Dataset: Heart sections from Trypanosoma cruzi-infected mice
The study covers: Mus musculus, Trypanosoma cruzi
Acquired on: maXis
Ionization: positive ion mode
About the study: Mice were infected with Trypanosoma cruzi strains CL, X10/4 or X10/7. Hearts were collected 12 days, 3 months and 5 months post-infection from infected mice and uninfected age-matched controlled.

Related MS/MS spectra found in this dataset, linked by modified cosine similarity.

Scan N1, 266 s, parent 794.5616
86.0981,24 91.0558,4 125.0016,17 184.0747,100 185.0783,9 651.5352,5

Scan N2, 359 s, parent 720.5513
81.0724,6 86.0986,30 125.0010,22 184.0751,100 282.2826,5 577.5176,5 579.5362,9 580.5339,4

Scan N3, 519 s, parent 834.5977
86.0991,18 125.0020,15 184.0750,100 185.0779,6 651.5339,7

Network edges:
N3 = N1 +C3H4 (40.0360)
N1 = N2 +C6H2 (74.0104)

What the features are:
N1: Likely formula C45H80NO8P ([M+H]+, ion C45H81NO8P+).
N3: [M+H]+ of PC 40:6, C48H84NO8P (rule-based lipid annotation). Only the total of carbons and double bonds is known.
N2: Ion formula C39H79NO8P+; adduct and structure open.
